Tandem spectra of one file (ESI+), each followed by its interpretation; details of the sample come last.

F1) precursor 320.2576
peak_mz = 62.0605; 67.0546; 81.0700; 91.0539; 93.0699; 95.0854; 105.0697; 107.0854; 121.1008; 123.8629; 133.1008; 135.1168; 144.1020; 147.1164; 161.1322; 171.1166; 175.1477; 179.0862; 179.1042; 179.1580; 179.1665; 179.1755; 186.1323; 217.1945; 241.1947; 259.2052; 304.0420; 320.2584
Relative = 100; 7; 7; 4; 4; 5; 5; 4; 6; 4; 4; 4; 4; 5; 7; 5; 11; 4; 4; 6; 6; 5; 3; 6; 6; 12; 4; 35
assignment = C2H8NO+; C5H7+; C6H9+; -; -; C7H11+; C8H9+; C8H11+; C9H13+; -; C10H13+; C10H15+; C7H14NO2+; C11H15+; C12H17+; C13H15+; C13H19+; -; -; -; -; -; -; C16H25+; C18H25+ (loss of C2H9NO2); C18H27O+ (loss of C2H7NO); -; C20H34NO2+ (precursor)
-> Level 3: NAE 18:4 | C20H33NO2 | [M+H]+. RT 15.4 min.

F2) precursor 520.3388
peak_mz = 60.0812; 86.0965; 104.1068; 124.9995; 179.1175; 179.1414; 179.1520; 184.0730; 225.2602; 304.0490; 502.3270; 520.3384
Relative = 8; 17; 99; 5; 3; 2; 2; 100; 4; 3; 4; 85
assignment = C3H10N+; C5H12N+; C5H14NO+; C2H6O4P+; -; -; -; C5H15NO4P+; -; -; C26H49NO6P+ (loss of H2O); C26H51NO7P+ (precursor)
-> lysophosphatidylcholine; LPC 18:2; C26H50NO7P; [M+H]+. The chain is known only by its carbons and double bonds. RT 15.5 min.

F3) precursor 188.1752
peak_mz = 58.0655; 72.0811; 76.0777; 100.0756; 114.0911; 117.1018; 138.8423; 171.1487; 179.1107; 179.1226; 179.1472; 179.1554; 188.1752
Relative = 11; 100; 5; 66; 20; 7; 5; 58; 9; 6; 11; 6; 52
assignment = C3H8N+; C4H10N+ (*CCCCN); -; C5H10NO+ (*CCCNC(C)=O); C6H12NO+ (loss of C3H10N2); C5H13N2O+ (*NCCCNC(C)=O); -; C9H19N2O+ (loss of NH3); -; -; -; -; C9H22N3O+ (precursor)
-> Level 2: N1-Acetylspermidine | C9H21N3O | [M+H]+ | CC(=O)NCCCNCCCCN. Class: Organic acids and derivatives / Carboximidic acids and derivatives. RT 15.3 min.

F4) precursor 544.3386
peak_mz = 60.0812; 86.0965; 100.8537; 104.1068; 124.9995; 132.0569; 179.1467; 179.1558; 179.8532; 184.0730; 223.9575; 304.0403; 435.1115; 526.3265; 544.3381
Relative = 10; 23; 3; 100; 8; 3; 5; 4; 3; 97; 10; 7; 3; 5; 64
assignment = C3H10N+; C5H12N+; -; C5H14NO+; C2H6O4P+; -; -; -; -; C5H15NO4P+; -; -; -; -; C28H51NO7P+ (precursor)
-> Level 3: LPC 20:4 | C28H50NO7P | [M+H]+. The chain is known only by its carbons and double bonds. RT 15.4 min.

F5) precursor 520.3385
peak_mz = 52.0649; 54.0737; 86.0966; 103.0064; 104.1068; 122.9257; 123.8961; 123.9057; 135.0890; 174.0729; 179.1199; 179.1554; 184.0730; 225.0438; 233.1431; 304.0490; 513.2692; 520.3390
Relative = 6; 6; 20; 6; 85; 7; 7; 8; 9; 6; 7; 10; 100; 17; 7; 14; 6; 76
assignment = -; -; C5H12N+; -; C5H14NO+; -; -; -; -; -; -; -; C5H15NO4P+; -; -; -; -; C26H51NO7P+ (precursor)
-> [M+H]+ of LPC 18:2, C26H50NO7P (rule-based lipid annotation). RT 15.6 min.

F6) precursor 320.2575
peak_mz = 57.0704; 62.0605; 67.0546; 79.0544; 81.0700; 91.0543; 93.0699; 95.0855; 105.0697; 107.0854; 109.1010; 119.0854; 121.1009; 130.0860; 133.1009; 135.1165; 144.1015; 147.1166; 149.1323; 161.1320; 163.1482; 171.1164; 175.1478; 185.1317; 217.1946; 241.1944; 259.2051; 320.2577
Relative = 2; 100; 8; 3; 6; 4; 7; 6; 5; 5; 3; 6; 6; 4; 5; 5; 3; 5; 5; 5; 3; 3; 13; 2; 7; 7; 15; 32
assignment = -; C2H8NO+; C5H7+; -; C6H9+; -; C7H9+; C7H11+; C8H9+; C8H11+; -; C9H11+; C9H13+; -; C10H13+; C10H15+; -; C11H15+; C11H17+; C12H17+; -; -; C13H19+; -; C16H25+; C18H25+ (loss of C2H9NO2); C18H27O+ (loss of C2H7NO); C20H34NO2+ (precursor)
-> N-acylethanolamine; NAE 18:4; C20H33NO2; [M+H]+. RT 15.4 min.

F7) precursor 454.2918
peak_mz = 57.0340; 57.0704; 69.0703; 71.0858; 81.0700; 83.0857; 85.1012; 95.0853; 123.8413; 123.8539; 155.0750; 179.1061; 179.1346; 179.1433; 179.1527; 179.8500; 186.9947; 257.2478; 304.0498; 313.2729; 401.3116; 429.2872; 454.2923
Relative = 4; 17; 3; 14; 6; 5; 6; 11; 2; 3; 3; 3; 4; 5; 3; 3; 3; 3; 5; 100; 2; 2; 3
assignment = C3H5O+; C4H9+; -; C5H11+; C6H9+; C6H11+; C6H13+; C7H11+; -; -; -; -; -; C12H19O+; -; -; -; -; -; C19H37O3+; -; -; C21H45NO7P+ (precursor)
-> Lipid: LPE 16:0 (C21H44NO7P, [M+H]+). RT 15.5 min.

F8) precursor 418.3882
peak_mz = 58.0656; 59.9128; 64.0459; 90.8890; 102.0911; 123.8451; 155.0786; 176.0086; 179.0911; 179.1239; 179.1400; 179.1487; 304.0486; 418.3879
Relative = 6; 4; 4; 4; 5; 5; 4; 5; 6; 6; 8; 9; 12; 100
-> Unassigned. RT 15.5 min.

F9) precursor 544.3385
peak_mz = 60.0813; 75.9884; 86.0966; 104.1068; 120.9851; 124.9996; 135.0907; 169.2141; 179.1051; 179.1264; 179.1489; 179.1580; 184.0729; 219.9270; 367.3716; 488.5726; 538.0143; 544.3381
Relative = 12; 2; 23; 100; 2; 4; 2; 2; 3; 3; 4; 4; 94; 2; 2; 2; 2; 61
assignment = C3H10N+; -; C5H12N+; C5H14NO+; -; C2H6O4P+; -; -; -; -; -; -; C5H15NO4P+; -; -; -; -; C28H51NO7P+ (precursor)
-> Fragments are those of a lysophosphatidylcholine. Mass fits LPC 20:4, C28H50NO7P, as [M+H]+. RT 15.4 min.

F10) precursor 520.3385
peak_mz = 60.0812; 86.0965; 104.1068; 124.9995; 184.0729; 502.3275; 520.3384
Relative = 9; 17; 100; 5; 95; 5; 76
assignment = C3H10N+; C5H12N+; C5H14NO+; C2H6O4P+; C5H15NO4P+; C26H49NO6P+ (loss of H2O); C26H51NO7P+ (precursor)
-> lysophosphatidylcholine; LPC 18:2; C26H50NO7P; [M+H]+. RT 15.5 min.

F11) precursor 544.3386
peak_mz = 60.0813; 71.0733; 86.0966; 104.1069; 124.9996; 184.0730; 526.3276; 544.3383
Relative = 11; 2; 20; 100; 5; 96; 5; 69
assignment = C3H10N+; -; C5H12N+; C5H14NO+; C2H6O4P+; C5H15NO4P+; C28H49NO6P+ (loss of H2O); C28H51NO7P+ (precursor)
-> LPC 20:4, C28H50NO7P, [M+H]+; lysophosphatidylcholine by its class-specific fragments. RT 15.4 min.

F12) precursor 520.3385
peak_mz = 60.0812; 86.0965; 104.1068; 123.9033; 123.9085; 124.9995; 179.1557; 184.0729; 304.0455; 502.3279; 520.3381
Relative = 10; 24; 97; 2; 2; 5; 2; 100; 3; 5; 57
assignment = C3H10N+; C5H12N+; C5H14NO+; -; -; C2H6O4P+; -; C5H15NO4P+; -; C26H49NO6P+ (loss of H2O); C26H51NO7P+ (precursor)
-> Lipid: LPC 18:2 (C26H50NO7P, [M+H]+). RT 15.4 min.

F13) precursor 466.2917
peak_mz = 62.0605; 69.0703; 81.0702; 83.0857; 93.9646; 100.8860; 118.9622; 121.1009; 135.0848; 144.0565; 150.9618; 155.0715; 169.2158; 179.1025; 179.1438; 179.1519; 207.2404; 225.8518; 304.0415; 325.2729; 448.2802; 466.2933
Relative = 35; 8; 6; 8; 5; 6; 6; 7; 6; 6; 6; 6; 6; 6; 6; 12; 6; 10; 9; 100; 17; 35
assignment = C2H8NO+; C5H9+; C6H9+; C6H11+; -; -; -; C9H13+; -; -; -; -; -; -; -; -; -; -; -; C20H37O3+; C22H43NO6P+ (loss of H2O); C22H45NO7P+ (precursor)
-> lysophosphatidylethanolamine; LPE 17:1; C22H44NO7P; [M+H]+. RT 15.4 min.

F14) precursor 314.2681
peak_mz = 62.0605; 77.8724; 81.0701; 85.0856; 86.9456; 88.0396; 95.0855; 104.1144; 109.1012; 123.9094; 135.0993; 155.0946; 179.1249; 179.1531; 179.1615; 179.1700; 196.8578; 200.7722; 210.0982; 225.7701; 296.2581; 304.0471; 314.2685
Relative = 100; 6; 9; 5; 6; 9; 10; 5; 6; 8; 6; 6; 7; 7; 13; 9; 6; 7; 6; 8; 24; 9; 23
assignment = C2H8NO+; -; C6H9+; -; -; C3H6NO2+; C7H11+; -; C8H13+; -; -; -; -; -; -; -; -; -; -; -; C18H34NO2+ (loss of H2O); -; C18H36NO3+ (precursor)
-> C18H36NO3+; most likely C18H35NO3 as [M+H]+. No structure assigned. Estimated probability 0.97. RT 15.4 min.
Candidates for C18H35NO3 [M+H]+, with the chance of each: 13% CCCCCC(=O)CCCCCCCCCC(=O)NCCO (in silico); 4% N-(2-hydroxyethyl)-2-oxohexadecanamide, CCCCCCCCCCCCCCC(=O)C(=O)NCCO; 83% something else

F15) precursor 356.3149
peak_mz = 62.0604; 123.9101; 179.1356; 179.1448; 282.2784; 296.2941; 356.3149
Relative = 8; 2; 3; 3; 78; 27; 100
assignment = C2H8NO+; -; -; -; C18H36NO+ (loss of C3H6O2); C19H38NO+ (loss of C2H4O2); C21H42NO3+ (precursor)
-> Composition C21H42NO3+; not identified further. Estimated probability 0.99. RT 15.3 min.

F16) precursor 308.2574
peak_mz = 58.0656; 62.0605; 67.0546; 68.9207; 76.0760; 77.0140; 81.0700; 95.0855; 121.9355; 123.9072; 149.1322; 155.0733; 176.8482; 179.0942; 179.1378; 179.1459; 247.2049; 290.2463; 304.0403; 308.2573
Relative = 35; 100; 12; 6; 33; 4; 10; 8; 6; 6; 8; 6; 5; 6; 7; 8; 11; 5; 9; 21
assignment = C3H8N+; C2H8NO+; C5H7+; -; C3H10NO+; -; C6H9+; C7H11+; -; -; C11H17+; -; -; -; -; -; C17H27O+ (loss of C2H7NO); -; -; C19H34NO2+ (precursor)
-> Lipid: NAE 17:3 (C19H33NO2, [M+H]+). RT 15.3 min.

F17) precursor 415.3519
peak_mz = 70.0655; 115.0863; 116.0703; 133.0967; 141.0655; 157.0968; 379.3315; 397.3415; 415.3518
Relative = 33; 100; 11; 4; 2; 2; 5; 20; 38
assignment = C4H8N+; C5H11N2O+; C5H10NO2+; -; -; -; C23H43N2O2+ (loss of 2 H2O); C23H45N2O3+ (loss of H2O); C23H47N2O4+ (precursor)
-> C23H47N2O4+; most likely C23H46N2O4 as [M+H]+. No structure assigned. Likely class: Carboxylic acids and derivatives. Estimated probability 0.98. RT 15.4 min.
Candidates for C23H46N2O4 [M+H]+, with the chance of each: 20% 3-hydroxyoctadecanoyl ornithine, CCCCCCCCCCCCCCCC(O)CC(=O)NC(CCCN)C(=O)O; 80% something else

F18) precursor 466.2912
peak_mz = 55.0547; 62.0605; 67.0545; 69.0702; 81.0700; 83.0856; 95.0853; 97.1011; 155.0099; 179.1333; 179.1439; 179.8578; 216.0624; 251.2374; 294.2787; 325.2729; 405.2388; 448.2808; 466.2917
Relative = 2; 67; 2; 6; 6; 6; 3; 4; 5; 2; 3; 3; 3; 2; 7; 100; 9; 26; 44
assignment = -; C2H8NO+; -; C5H9+; C6H9+; C6H11+; -; -; C3H8O5P+; -; -; -; -; -; C19H36NO+; C20H37O3+; C20H38O6P+ (loss of C2H7NO); C22H43NO6P+ (loss of H2O); C22H45NO7P+ (precursor)
-> lysophosphatidylethanolamine; LPE 17:1; C22H44NO7P; [M+H]+. RT 15.6 min.

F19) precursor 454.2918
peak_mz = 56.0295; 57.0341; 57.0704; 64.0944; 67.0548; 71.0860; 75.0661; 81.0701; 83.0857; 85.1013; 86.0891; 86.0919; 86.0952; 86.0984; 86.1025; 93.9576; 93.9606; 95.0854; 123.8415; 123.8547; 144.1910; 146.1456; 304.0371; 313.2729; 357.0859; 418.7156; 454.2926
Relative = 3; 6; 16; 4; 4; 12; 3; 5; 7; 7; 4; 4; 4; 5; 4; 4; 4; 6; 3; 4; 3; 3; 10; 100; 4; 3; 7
assignment = -; C3H5O+; C4H9+; -; -; C5H11+; -; C6H9+; C6H11+; C6H13+; -; -; -; -; -; -; -; C7H11+; -; -; -; -; -; C19H37O3+; -; -; C21H45NO7P+ (precursor)
-> LPE 16:0, C21H44NO7P, [M+H]+; lysophosphatidylethanolamine by its class-specific fragments. RT 15.5 min.

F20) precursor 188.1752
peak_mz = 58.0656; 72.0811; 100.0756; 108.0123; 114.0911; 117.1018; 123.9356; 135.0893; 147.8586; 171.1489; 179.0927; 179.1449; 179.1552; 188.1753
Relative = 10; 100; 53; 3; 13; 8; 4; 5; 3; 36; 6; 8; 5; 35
assignment = C3H8N+; C4H10N+ (*CCCCN); C5H10NO+ (*CCCNC(C)=O); -; C6H12NO+ (loss of C3H10N2); C5H13N2O+ (*NCCCNC(C)=O); -; -; -; C9H19N2O+ (loss of NH3); -; -; -; C9H22N3O+ (precursor)
-> N1-Acetylspermidine, C9H21N3O, [M+H]+, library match (level 2). SMILES CC(=O)NCCCNCCCCN. (Carboximidic acids and derivatives). RT 15.3 min.

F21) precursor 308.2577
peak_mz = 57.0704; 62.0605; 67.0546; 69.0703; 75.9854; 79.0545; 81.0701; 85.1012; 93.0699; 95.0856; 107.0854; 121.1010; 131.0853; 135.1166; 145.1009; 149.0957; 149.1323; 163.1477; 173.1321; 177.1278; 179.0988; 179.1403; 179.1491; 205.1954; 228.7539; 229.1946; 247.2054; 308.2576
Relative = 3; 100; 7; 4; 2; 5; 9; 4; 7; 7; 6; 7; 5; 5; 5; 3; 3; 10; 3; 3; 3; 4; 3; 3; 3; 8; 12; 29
assignment = -; C2H8NO+; C5H7+; -; -; C6H7+; C6H9+; -; C7H9+; C7H11+; C8H11+; C9H13+; C10H11+; C10H15+; C11H13+; -; -; C12H19+; -; -; -; -; -; -; -; C17H25+ (loss of C2H9NO2); C17H27O+ (loss of C2H7NO); C19H34NO2+ (precursor)
-> [M+H]+ of NAE 17:3, C19H33NO2 (rule-based lipid annotation). RT 15.5 min.

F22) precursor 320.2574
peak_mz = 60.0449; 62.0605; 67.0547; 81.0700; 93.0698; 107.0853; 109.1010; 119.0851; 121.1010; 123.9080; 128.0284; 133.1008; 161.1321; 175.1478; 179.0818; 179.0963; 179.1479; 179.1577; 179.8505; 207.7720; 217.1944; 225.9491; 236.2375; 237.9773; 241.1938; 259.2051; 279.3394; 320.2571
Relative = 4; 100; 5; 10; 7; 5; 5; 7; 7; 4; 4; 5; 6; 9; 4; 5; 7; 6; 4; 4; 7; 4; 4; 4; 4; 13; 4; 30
assignment = -; C2H8NO+; C5H7+; C6H9+; C7H9+; C8H11+; C8H13+; C9H11+; C9H13+; -; -; C10H13+; C12H17+; C13H19+; -; -; -; -; -; -; C16H25+; -; C16H30N+ (loss of C4H4O2); -; -; C18H27O+ (loss of C2H7NO); -; C20H34NO2+ (precursor)
-> Lipid: NAE 18:4 (C20H33NO2, [M+H]+). Double-bond position and branching are not determined. RT 15.3 min.

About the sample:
Run details: method: positive ionization, MS/MS, C18 HPLC-HRMS; run type: pooled QC
Data set: Comparative metabolomics with Metaboseek reveals functions of peroxisomal alpha-oxidation in C. elegans
